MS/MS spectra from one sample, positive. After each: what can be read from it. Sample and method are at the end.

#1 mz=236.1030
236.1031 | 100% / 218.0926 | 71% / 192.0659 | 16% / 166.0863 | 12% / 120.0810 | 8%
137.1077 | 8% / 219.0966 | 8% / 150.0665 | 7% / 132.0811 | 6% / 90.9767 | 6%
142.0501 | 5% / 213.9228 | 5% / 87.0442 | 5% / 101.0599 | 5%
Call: Likely formula C11H13N3O3 ([M+H]+, ion C11H14N3O3+). Likely class: Carboxylic acids and derivatives. Estimated probability 0.95. Observed at 59 s.
Assigned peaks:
236.1031 C11H14N3O3+ precursor
218.0926 C11H12N3O2+ (H2O lost)
192.0659 C10H10NO3+ (CH4N2 lost)
166.0863 C9H12NO2+ (C2H2N2O lost)
150.0665 C7H8N3O+ (C4H6O2 lost)
142.0501 C6H8NO3+ (C5H6N2 lost)
137.1077 C8H13N2+ (C3HNO3 lost)
132.0811 C9H10N+
120.0810 C8H10N+
101.0599 C5H9O2+
87.0442 C4H7O2+
Candidates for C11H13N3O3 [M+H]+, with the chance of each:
4-[(2-oxo-1,3-dihydrobenzimidazol-5-yl)amino]butanoic acid, O=C(O)CCCNc1ccc2[nH]c(=O)[nH]c2c1 (0.49)
something else (0.51)

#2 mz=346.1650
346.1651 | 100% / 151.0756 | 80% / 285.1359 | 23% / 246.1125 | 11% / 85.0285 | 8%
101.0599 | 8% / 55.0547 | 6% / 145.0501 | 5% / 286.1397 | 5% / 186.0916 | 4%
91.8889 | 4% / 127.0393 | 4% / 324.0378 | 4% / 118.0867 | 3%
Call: Best ion formula, uncertain: C19H24NO5+. Estimated probability 0.61. Observed at 60 s.
Assigned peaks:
346.1651 C19H24NO5+ precursor
285.1359 C17H19NO3+•
246.1125 C14H16NO3+
186.0916 C12H12NO+
151.0756 C9H11O2+
145.0501 C6H9O4+
127.0393 C6H7O3+
101.0599 C5H9O2+
85.0285 C4H5O2+
55.0547 C4H7+

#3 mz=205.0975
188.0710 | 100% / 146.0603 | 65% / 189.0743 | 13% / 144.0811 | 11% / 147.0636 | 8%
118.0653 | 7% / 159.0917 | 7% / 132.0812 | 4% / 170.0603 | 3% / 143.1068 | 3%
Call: Putatively Tryptophan (C11H12N2O2, [M+H]+): NC(Cc1c[nH]c2ccccc12)C(=O)O Could also be O=C(O)CNCc1c[nH]c2ccccc12. Class: Organoheterocyclic compounds / Indoles and derivatives. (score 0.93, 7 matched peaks). Observed at 60 s.
Assigned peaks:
188.0710 C11H10NO2+ (NH3 lost)
170.0603 C11H8NO+ (H2O + NH3 lost)
159.0917 C10H11N2+ (CH2O2 lost)
146.0603 C9H8NO+ (C2H5NO lost)
144.0811 C10H10N+ (CH3NO2 lost)
132.0812 C9H10N+ (C2H3NO2 lost)
118.0653 C8H8N+ (C3H5NO2 lost)

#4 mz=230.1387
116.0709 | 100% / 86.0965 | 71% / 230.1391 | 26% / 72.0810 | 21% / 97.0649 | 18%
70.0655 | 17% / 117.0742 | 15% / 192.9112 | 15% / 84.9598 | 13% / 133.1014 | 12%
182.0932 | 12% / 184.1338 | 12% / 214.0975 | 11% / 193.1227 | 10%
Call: Ion formula C11H20NO4+; adduct and structure open. Likely class: Carboxylic acids and derivatives. Estimated probability 1.00. Observed at 62 s.
Assigned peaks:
230.1391 C11H20NO4+ precursor
184.1338 C10H18NO2+ (CH2O2 lost)
182.0932 C10H14O3+•
133.1014 C10H13+ (CH7NO4 lost)
116.0709 C5H10NO2+
97.0649 C6H9O+
86.0965 C5H12N+
72.0810 C4H10N+
70.0655 C4H8N+

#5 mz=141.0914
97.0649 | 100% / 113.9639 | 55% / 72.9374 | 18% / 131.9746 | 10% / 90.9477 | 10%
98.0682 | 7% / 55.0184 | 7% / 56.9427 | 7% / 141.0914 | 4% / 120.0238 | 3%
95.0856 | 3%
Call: Ion formula C8H13O2+; adduct and structure open. Estimated probability 1.00. Observed at 68 s.
Assigned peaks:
141.0914 C8H13O2+ precursor
97.0649 C6H9O+ (C2H4O lost)
55.0184 C3H3O+ (C5H10O lost)
Candidates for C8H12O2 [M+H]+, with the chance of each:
ethenyl hex-2-enoate, C=COC(=O)C=CCCC (0.23)
6-ethenoxyhex-1-en-3-one, C=COCCCC(=O)C=C (0.07)
CCCC=CC(=O)CC=O (in silico) (0.05)
5-oxooct-6-enal, CC=CC(=O)CCCC=O (0.04)
ethenyl 4-methylpent-2-enoate, C=COC(=O)C=CC(C)C (0.04)
something else (0.57)

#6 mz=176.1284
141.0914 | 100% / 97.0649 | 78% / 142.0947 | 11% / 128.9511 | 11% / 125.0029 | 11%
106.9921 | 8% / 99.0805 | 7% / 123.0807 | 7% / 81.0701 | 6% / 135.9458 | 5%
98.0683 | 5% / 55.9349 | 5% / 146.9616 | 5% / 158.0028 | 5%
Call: Likely formula C8H14O3 ([M+NH4]+, ion C8H18NO3+). Estimated probability 0.97. Observed at 68 s.
Assigned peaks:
141.0914 C8H13O2+ (H2O + NH3 lost)
123.0807 C8H11O+ (2 H2O + NH3 lost)
99.0805 C6H11O+ (C2H7NO2 lost)
97.0649 C6H9O+ (C2H9NO2 lost)
81.0701 C6H9+ (C2H9NO3 lost)
Candidates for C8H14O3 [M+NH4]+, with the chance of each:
5-ethyl-5-[(1R)-1-hydroxyethyl]oxolan-2-one, CCC1(C(C)O)CCC(=O)O1 (0.05)
4-ethyl-5-oxohexanoic acid, CCC(CCC(=O)O)C(C)=O (0.05)
6-(1-hydroxyethyl)-5-methyloxan-2-one, CC(O)C1OC(=O)CCC1C (0.04)
something else (0.86)

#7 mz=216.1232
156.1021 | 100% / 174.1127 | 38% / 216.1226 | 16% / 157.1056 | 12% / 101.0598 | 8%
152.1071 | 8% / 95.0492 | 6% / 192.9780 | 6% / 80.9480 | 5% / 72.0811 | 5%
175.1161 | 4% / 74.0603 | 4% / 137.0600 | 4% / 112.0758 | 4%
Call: Ion formula C10H18NO4+; adduct and structure open. Estimated probability 1.00. Observed at 69 s.
Assigned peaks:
216.1226 C10H18NO4+ precursor
174.1127 C8H16NO3+ (C2H2O lost)
156.1021 C8H14NO2+ (C2H4O2 lost)
152.1071 C9H14NO+ (CH2O2 + H2O lost)
137.0600 C8H9O2+ (C2H9NO2 lost)
101.0598 C5H9O2+
95.0492 C6H7O+
74.0603 C3H8NO+
72.0811 C4H10N+

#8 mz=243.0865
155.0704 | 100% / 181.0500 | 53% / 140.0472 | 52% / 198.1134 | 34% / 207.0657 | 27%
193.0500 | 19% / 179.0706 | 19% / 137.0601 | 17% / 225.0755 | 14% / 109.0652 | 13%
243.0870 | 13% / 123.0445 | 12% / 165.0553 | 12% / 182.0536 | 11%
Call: Likely formula C11H14O6 ([M+H]+, ion C11H15O6+). Likely class: Organooxygen compounds. Estimated probability 0.95. Observed at 74 s.
Assigned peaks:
243.0870 C11H15O6+ precursor
225.0755 C11H13O5+ (H2O lost)
207.0657 C11H11O4+ (2 H2O lost)
193.0500 C10H9O4+ (CH6O2 lost)
181.0500 C9H9O4+ (C2H6O2 lost)
179.0706 C10H11O3+ (CH2O2 + H2O lost)
165.0553 C9H9O3+ (C2H6O3 lost)
155.0704 C8H11O3+ (C3H4O3 lost)
140.0472 C7H8O3+•
137.0601 C8H9O2+
123.0445 C7H7O2+
109.0652 C7H9O+
Candidates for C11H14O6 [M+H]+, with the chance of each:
2,3-dihydroxy-1-(4-hydroxy-3,5-dimethoxyphenyl)propan-1-one, COc1cc(C(=O)C(O)CO)cc(OC)c1O (0.44)
something else (0.56)

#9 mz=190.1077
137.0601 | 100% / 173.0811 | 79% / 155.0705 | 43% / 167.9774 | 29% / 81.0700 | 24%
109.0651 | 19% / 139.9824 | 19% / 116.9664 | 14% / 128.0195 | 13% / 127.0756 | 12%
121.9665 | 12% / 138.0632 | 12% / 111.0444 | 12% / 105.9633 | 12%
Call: Likely formula C8H12O4 ([M+NH4]+, ion C8H16NO4+). Estimated probability 0.94. Observed at 81 s.
Assigned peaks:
173.0811 C8H13O4+ (NH3 lost)
155.0705 C8H11O3+ (H2O + NH3 lost)
137.0601 C8H9O2+ (2 H2O + NH3 lost)
127.0756 C7H11O2+ (CH5NO2 lost)
111.0444 C6H7O2+ (C2H9NO2 lost)
109.0651 C7H9O+ (CH7NO3 lost)
81.0700 C6H9+

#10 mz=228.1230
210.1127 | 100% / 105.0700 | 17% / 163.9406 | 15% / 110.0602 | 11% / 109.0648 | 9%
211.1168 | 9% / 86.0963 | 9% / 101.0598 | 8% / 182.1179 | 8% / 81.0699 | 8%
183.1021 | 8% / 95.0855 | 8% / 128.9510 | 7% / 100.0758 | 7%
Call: Likely formula C11H17NO4 ([M+H]+, ion C11H18NO4+). Estimated probability 0.92. Observed at 98 s.
Assigned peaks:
210.1127 C11H16NO3+ (H2O lost)
183.1021 C10H15O3+ (CH3NO lost)
182.1179 C10H16NO2+ (CH2O2 lost)
110.0602 C6H8NO+
109.0648 C7H9O+
105.0700 C8H9+
101.0598 C5H9O2+
100.0758 C5H10NO+
95.0855 C7H11+
86.0963 C5H12N+
81.0699 C6H9+

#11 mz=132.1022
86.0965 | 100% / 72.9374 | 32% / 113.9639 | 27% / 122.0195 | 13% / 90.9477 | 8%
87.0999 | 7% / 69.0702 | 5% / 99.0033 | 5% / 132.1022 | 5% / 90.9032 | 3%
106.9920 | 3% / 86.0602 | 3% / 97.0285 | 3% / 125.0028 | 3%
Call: Likely formula C6H13NO2 ([M+H]+, ion C6H14NO2+). Estimated probability 0.98. Observed at 101 s.
Assigned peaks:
132.1022 C6H14NO2+ precursor
86.0965 C5H12N+ (CH2O2 lost)
69.0702 C5H9+ (CH5NO2 lost)
Candidates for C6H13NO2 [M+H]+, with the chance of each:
Leucine, CC(C)CC(N)C(=O)O (0.23)
Isoleucine, CCC(C)C(N)C(=O)O (0.12)
Norleucine, CCCCC(N)C(=O)O (0.05)
something else (0.60)

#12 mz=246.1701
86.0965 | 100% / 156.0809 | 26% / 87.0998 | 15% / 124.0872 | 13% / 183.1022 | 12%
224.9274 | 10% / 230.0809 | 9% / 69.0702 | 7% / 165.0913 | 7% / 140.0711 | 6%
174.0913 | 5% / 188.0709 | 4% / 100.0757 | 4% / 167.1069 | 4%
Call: Ion formula C12H24NO4+; adduct and structure open. Estimated probability 0.99. Observed at 102 s.
Assigned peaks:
183.1022 C10H15O3+ (C2H9NO lost)
165.0913 C10H13O2+ (C2H11NO2 lost)
100.0757 C5H10NO+
86.0965 C5H12N+
69.0702 C5H9+

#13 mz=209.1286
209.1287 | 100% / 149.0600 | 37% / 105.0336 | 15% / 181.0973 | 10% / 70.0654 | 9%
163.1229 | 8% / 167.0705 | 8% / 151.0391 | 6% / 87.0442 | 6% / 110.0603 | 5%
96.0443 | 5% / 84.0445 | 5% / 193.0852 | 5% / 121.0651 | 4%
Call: Ion formula C11H17N2O2+; adduct and structure open. Estimated probability 0.94. Observed at 107 s.
Assigned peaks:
209.1287 C11H17N2O2+ precursor
181.0973 C9H13N2O2+ (C2H4 lost)
163.1229 C10H15N2+ (CH2O2 lost)
149.0600 C9H9O2+ (C2H8N2 lost)
121.0651 C8H9O+ (C3H8N2O lost)
110.0603 C6H8NO+ (C5H9NO lost)
105.0336 C7H5O+
96.0443 C5H6NO+
87.0442 C4H7O2+
84.0445 C4H6NO+
70.0654 C4H8N+

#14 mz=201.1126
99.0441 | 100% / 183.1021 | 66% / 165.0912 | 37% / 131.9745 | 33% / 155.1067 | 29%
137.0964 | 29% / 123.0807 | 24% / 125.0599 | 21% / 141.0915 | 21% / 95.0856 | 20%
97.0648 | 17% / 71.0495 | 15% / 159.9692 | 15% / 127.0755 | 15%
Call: Ion formula C10H17O4+; adduct and structure open. Estimated probability 1.00. Observed at 108 s.
Assigned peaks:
183.1021 C10H15O3+ (H2O lost)
165.0912 C10H13O2+ (2 H2O lost)
155.1067 C9H15O2+ (CH2O2 lost)
141.0915 C8H13O2+ (C2H4O2 lost)
137.0964 C9H13O+ (CH2O2 + H2O lost)
127.0755 C7H11O2+ (C3H6O2 lost)
125.0599 C7H9O2+ (C3H8O2 lost)
123.0807 C8H11O+ (C2H6O3 lost)
99.0441 C5H7O2+
97.0648 C6H9O+
95.0856 C7H11+
71.0495 C4H7O+

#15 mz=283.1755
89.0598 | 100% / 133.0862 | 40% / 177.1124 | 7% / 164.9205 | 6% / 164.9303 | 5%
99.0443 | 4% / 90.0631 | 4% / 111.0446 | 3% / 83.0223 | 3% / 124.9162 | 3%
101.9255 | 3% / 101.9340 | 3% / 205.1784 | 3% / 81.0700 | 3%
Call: Hexaethylene glycol, OCCOCCOCCOCCOCCOCCO; C12H26O7, [M+H]+. No standard was run. Likely class: Organooxygen compounds. Estimated probability 0.93. Observed at 110 s.
Assigned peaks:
177.1124 C8H17O4+ (piece *CCOCCOCCOCCO)
133.0862 C6H13O3+ (piece *CCOCCOCCO)
99.0443 C5H7O2+
89.0598 C4H9O2+ (piece *CCOCCO)
Candidates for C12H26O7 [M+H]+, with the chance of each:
Hexaethylene glycol, OCCOCCOCCOCCOCCOCCO (0.93)
something else (0.07)

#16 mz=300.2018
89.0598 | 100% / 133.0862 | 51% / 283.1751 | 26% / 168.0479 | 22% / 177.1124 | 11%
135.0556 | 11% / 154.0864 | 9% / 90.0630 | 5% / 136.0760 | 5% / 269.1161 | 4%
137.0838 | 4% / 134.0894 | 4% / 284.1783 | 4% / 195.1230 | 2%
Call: Hexaethylene glycol, OCCOCCOCCOCCOCCOCCO; C12H26O7, [M+NH4]+. No standard was run. Likely class: Organooxygen compounds. Estimated probability 0.91. Observed at 111 s.
Assigned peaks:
283.1751 C12H27O7+ (NH3 lost)
154.0864 C8H12NO2+
133.0862 C6H13O3+ (piece *CCOCCOCCO)
89.0598 C4H9O2+ (piece *CCOCCO)
Candidates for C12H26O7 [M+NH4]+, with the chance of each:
Hexaethylene glycol, OCCOCCOCCOCCOCCOCCO (0.91)
something else (0.09)

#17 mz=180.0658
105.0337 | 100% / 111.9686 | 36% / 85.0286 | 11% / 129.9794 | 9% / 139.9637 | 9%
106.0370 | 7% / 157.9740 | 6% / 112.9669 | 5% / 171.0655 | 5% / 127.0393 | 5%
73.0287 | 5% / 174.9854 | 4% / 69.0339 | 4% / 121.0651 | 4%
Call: Ion formula C9H10NO3+; adduct and structure open. Estimated probability 1.00. Observed at 113 s.
Assigned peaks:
127.0393 C6H7O3+ (C3H3N lost)
105.0337 C7H5O+ (C2H5NO2 lost)
85.0286 C4H5O2+ (C5H5NO lost)
73.0287 C3H5O2+
69.0339 C4H5O+

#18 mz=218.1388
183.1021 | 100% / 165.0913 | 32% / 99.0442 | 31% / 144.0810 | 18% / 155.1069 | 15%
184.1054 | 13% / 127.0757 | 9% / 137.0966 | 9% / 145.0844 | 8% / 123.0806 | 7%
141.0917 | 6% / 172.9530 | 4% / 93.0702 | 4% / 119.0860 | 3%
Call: Likely formula C10H16O4 ([M+NH4]+, ion C10H20NO4+). Estimated probability 0.97. Observed at 113 s.
Assigned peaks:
183.1021 C10H15O3+ (H2O + NH3 lost)
165.0913 C10H13O2+ (2 H2O + NH3 lost)
155.1069 C9H15O2+ (CH5NO2 lost)
141.0917 C8H13O2+ (C2H7NO2 lost)
137.0966 C9H13O+ (CH7NO3 lost)
127.0757 C7H11O2+ (C3H9NO2 lost)
123.0806 C8H11O+ (C2H9NO3 lost)
99.0442 C5H7O2+
Candidates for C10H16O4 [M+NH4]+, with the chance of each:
6,9-dioxo-decanoic acid, CC(=O)CCC(=O)CCCCC(=O)O (0.17)
something else (0.83)

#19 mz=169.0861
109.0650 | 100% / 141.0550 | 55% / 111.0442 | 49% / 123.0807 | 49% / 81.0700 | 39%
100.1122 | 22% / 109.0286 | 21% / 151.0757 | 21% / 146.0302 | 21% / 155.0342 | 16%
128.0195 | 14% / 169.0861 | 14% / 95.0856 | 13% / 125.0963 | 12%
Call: Likely formula C9H12O3 ([M+H]+, ion C9H13O3+). Estimated probability 0.91. Observed at 115 s.
Assigned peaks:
169.0861 C9H13O3+ precursor
151.0757 C9H11O2+ (H2O lost)
141.0550 C7H9O3+ (C2H4 lost)
125.0963 C8H13O+ (CO2 lost)
123.0807 C8H11O+ (CH2O2 lost)
111.0442 C6H7O2+ (C3H6O lost)
109.0650 C7H9O+ (C2H4O2 lost)
109.0286 C6H5O2+ (C3H8O lost)
95.0856 C7H11+ (C2H2O3 lost)
81.0700 C6H9+ (C3H4O3 lost)

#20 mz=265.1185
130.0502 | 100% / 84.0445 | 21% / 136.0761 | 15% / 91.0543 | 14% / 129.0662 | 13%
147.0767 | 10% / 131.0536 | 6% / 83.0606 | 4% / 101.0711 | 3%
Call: [M+H]+, C13H16N2O4, C(CCC(N)=O)(NC(=O)Cc1ccccc1)C(=O)O, Phenylacetylglutamine [level 2]. Class: Organic acids and derivatives > Carboxylic acids and derivatives. Observed at 118 s.
Assigned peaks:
147.0767 C5H11N2O3+ (piece *NC(CCC(N)=O)C(=O)O)
136.0761 C8H10NO+ (piece *NC(=O)Cc1ccccc1)
130.0502 C5H8NO3+ (piece *C(CCC(N)=O)C(=O)O)
129.0662 C5H9N2O2+
101.0711 C4H9N2O+
91.0543 C7H7+ benzyl/tropylium
84.0445 C4H6NO+
83.0606 C4H7N2+

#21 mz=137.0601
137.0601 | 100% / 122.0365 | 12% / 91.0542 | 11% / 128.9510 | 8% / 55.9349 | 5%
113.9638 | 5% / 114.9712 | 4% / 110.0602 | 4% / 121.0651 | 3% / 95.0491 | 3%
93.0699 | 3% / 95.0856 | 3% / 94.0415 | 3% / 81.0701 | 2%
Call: Ion formula C8H9O2+; adduct and structure open. Estimated probability 0.99. Observed at 119 s.
Assigned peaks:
137.0601 C8H9O2+ precursor
122.0365 C7H6O2+•
95.0491 C6H7O+ (C2H2O lost)
94.0415 C6H6O+•
93.0699 C7H9+ (CO2 lost)
91.0542 C7H7+ (CH2O2 lost)
81.0701 C6H9+ (C2O2 lost)

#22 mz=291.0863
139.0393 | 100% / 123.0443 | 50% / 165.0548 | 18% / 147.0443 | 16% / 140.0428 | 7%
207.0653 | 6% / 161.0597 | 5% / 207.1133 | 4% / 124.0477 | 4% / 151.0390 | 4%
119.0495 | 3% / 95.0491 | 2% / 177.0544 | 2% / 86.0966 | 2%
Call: Putatively epicatechin (C15H14O6, [M+H]+): Oc1cc(O)c2c(c1)OC(c1ccc(O)c(O)c1)C(O)C2 The spectrum does not separate it from 3`,4,4`,5,7-Pentahydroxyflavan (Oc1cc(O)c2c(c1)OC(c1ccc(O)c(O)c1)CC2O). (Phenylpropanoids and polyketides / Flavonoids). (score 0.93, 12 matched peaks). Observed at 121 s.
Assigned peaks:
207.0653 C11H11O4+ (C4H4O2 lost)
177.0544 C10H9O3+
165.0548 C9H9O3+
161.0597 C10H9O2+
151.0390 C8H7O3+
147.0443 C9H7O2+
139.0393 C7H7O3+
123.0443 C7H7O2+
119.0495 C8H7O+
95.0491 C6H7O+

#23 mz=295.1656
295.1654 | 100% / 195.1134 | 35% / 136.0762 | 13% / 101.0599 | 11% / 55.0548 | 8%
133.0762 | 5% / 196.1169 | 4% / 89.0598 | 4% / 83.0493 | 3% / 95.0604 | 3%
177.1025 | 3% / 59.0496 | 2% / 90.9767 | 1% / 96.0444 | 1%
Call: Ion formula C15H23N2O4+; adduct and structure open. Estimated probability 1.00. Observed at 122 s.
Assigned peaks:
295.1654 C15H23N2O4+ precursor
195.1134 C10H15N2O2+
177.1025 C10H13N2O+
136.0762 C8H10NO+
133.0762 C8H9N2+
101.0599 C5H9O2+
96.0444 C5H6NO+
95.0604 C5H7N2+
83.0493 C5H7O+
59.0496 C3H7O+
55.0548 C4H7+

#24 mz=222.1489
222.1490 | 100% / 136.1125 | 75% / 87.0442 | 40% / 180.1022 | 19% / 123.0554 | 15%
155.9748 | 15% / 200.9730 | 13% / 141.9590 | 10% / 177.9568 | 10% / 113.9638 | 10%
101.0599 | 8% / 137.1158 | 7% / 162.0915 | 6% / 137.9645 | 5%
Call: Ion formula C13H20NO2+; adduct and structure open. Estimated probability 0.91. Observed at 123 s.
Assigned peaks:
222.1490 C13H20NO2+ precursor
180.1022 C10H14NO2+ (C3H6 lost)
162.0915 C10H12NO+ (C3H8O lost)
136.1125 C9H14N+ (C4H6O2 lost)
101.0599 C5H9O2+
87.0442 C4H7O2+

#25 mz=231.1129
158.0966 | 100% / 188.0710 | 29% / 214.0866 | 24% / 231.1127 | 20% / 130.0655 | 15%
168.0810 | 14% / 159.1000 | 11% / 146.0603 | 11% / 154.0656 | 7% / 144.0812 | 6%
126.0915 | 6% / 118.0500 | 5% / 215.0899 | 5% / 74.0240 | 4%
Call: Level 3: C13H14N2O2 | [M+H]+ | Tetrahydroharman-3-carboxylic acid or isomer | CC1NC(C(=O)O)Cc2c1[nH]c1ccccc21. Compound class: Alkaloids and derivatives > Harmala alkaloids. Observed at 124 s.
Assigned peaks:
231.1127 C13H15N2O2+ precursor
214.0866 C13H12NO2+ (NH3 lost)
188.0710 C11H10NO2+ (C2H5N lost)
168.0810 C12H10N+ (CH5NO2 lost)
158.0966 C11H12N+ (C2H3NO2 lost)
154.0656 C11H8N+ (C2H7NO2 lost)
146.0603 C9H8NO+ (C4H7NO lost)
144.0812 C10H10N+ (C3H5NO2 lost)
130.0655 C9H8N+
74.0240 C2H4NO2+

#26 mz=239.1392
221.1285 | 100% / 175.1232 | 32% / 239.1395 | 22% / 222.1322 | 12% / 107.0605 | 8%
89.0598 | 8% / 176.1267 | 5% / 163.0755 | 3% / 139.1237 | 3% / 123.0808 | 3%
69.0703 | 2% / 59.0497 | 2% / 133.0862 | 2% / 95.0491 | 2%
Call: Likely formula C12H18N2O3 ([M+H]+, ion C12H19N2O3+). Likely class: Carboxylic acids and derivatives. Estimated probability 0.96. Observed at 131 s.
Assigned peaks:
239.1395 C12H19N2O3+ precursor
221.1285 C12H17N2O2+ (H2O lost)
175.1232 C11H15N2+ (CH2O2 + H2O lost)
107.0605 C6H7N2+

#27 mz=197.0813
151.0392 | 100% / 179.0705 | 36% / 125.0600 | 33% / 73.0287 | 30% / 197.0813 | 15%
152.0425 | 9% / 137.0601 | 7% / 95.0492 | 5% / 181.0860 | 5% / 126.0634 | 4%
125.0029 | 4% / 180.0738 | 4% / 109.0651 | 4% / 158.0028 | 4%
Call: Likely formula C10H12O4 ([M+H]+, ion C10H13O4+). Likely class: Organooxygen compounds. Estimated probability 0.99. Observed at 132 s.
Assigned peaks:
197.0813 C10H13O4+ precursor
179.0705 C10H11O3+ (H2O lost)
151.0392 C8H7O3+ (C2H6O lost)
137.0601 C8H9O2+ (C2H4O2 lost)
125.0600 C7H9O2+ (C3H4O2 lost)
95.0492 C6H7O+
73.0287 C3H5O2+
Candidates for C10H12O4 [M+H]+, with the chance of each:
beta-Hydroxypropiovanillone, COc1cc(C(=O)CCO)ccc1O (0.12)
something else (0.88)

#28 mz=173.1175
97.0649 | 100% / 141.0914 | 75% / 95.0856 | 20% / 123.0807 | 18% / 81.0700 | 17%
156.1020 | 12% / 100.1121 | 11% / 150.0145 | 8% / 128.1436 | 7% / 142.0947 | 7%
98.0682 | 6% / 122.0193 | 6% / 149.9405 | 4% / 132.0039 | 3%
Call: Likely formula C9H16O3 ([M+H]+, ion C9H17O3+). Estimated probability 0.94. Observed at 132 s.
Assigned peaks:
141.0914 C8H13O2+ (CH4O lost)
123.0807 C8H11O+ (CH6O2 lost)
97.0649 C6H9O+ (C3H8O2 lost)
95.0856 C7H11+ (C2H6O3 lost)
81.0700 C6H9+ (C3H8O3 lost)
Candidates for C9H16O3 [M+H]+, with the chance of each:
methyl 3-(oxan-3-yl)propanoate, COC(=O)CCC1CCCOC1 (0.11)
something else (0.89)

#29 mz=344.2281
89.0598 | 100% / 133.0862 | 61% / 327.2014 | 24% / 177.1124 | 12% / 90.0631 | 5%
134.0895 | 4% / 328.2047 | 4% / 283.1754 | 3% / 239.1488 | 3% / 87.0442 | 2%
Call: heptaethylene glycol, OCCOCCOCCOCCOCCOCCOCCO; C14H30O8, [M+NH4]+. No standard was run. Estimated probability 0.96. Observed at 133 s.
Assigned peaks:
327.2014 C14H31O8+ (NH3 lost)
177.1124 C8H17O4+ (piece *CCOCCOCCOCCO)
133.0862 C6H13O3+ (piece *CCOCCOCCO)
89.0598 C4H9O2+ (piece *CCOCCO)
Candidates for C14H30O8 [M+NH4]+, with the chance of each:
heptaethylene glycol, OCCOCCOCCOCCOCCOCCOCCO (0.96)
something else (0.04)

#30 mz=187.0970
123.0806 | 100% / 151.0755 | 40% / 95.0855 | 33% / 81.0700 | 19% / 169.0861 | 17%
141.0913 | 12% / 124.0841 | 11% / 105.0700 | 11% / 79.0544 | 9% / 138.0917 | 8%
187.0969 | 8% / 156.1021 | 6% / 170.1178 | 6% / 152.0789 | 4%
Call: Ion formula C9H15O4+; adduct and structure open. Estimated probability 1.00. Observed at 133 s.
Assigned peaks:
187.0969 C9H15O4+ precursor
169.0861 C9H13O3+ (H2O lost)
151.0755 C9H11O2+ (2 H2O lost)
141.0913 C8H13O2+ (CH2O2 lost)
123.0806 C8H11O+ (CH2O2 + H2O lost)
105.0700 C8H9+ (CH6O4 lost)
95.0855 C7H11+ (C2H4O4 lost)
81.0700 C6H9+
79.0544 C6H7+

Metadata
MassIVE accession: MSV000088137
